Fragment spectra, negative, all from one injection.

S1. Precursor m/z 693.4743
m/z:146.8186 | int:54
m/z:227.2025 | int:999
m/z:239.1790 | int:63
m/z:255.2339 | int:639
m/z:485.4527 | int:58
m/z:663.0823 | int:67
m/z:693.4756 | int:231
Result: Likely formula C36H71O10P ([M-H]-, ion C36H70O10P-). Likely class: Glycerophospholipids. Confidence 0.91.
Assigned peaks: 227.2025 C14H27O2-; 239.1790 C11H28O3P-; 255.2339 C16H31O2-; 693.4756 precursor

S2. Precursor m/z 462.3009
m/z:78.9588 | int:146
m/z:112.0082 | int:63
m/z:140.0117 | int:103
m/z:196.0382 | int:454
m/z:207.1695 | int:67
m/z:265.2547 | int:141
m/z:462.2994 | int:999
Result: Composition C23H45NO6P-; not identified further. Likely class: Glycerophospholipids. Confidence 0.99.
Assigned peaks: 78.9588 O3P-; 140.0117 C2H7NO4P-; 196.0382 C5H11NO5P-; 265.2547 C18H33O-; 462.2994 precursor

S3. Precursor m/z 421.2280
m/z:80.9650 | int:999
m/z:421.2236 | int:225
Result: Likely formula C20H38O7S ([M-H]-, ion C20H37O7S-). Likely class: Fatty Acyls. Confidence 0.96.
Ranked candidates for C20H38O7S [M-H]-: Docusate, CCCCC(CC)COC(=O)CC(C(=O)OCC(CC)CCCC)S(=O)(=O)O (0.44); 1,4-dioctoxy-1,4-dioxobutane-2-sulfonic acid, CCCCCCCCOC(=O)CC(C(=O)OCCCCCCCC)S(=O)(=O)O (0.10); none of these (0.46)
Assigned peaks: 80.9650 HO3S-; 421.2236 precursor

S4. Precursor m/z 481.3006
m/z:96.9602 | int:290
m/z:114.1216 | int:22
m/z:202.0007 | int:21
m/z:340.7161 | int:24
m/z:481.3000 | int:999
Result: Likely formula C27H46O5S ([M-H]-, ion C27H45O5S-). Confidence 0.95.
Ranked candidates for C27H46O5S [M-H]-: larsucosterol, CC(CCCC(C)(C)O)C1CCC2C3CC=C4CC(OS(=O)(=O)O)CCC4(C)C3CCC12C (0.31); hydroxycholesterol 24-sulfate, CC(C)C(CCC(C)C1CCC2C3CC=C4CC(O)CCC4(C)C3CCC12C)OS(=O)(=O)O (0.12); hydroxycholesterol 3-sulfate, CC(C)C(O)CCC(C)C1CCC2C3CC=C4CC(OS(=O)(=O)O)CCC4(C)C3CCC12C (0.09); 26-hydroxycholesterol 3-sulfate, CC(CO)CCCC(C)C1CCC2C3CC=C4CC(OS(=O)(=O)O)CCC4(C)C3CCC12C (0.05); CC(CCCC(C)C1CCC2C3CC=C4CCCCC4(C)C3CCC12C)C(O)OS(=O)(=O)O (0.05); none of these (0.38)
Assigned peaks: 96.9602 HO4S-; 481.3000 precursor

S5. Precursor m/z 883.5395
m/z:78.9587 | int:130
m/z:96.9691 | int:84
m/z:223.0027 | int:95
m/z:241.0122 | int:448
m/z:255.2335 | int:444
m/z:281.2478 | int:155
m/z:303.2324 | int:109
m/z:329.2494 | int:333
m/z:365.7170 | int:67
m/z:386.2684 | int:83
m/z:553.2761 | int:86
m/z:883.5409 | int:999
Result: Lipid: PI 16:0_22:5 (C47H81O13P, [M-H]-).
Assigned peaks: 78.9587 O3P-; 96.9691 H2O4P-; 241.0122 C6H10O8P-; 255.2335 C16H31O2-; 281.2478 C18H33O2-; 303.2324 C20H31O2-; 329.2494 C22H33O2-; 883.5409 precursor

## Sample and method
Organism: Homo sapiens
MS platform: Thermo Q Exactive Orbitrap
Extract: butanol-methanol (1:1)
Strain: LNCaP AI
Method: negative polarity, reversed-phase C18
Material: LNCaP AI cells
Sample: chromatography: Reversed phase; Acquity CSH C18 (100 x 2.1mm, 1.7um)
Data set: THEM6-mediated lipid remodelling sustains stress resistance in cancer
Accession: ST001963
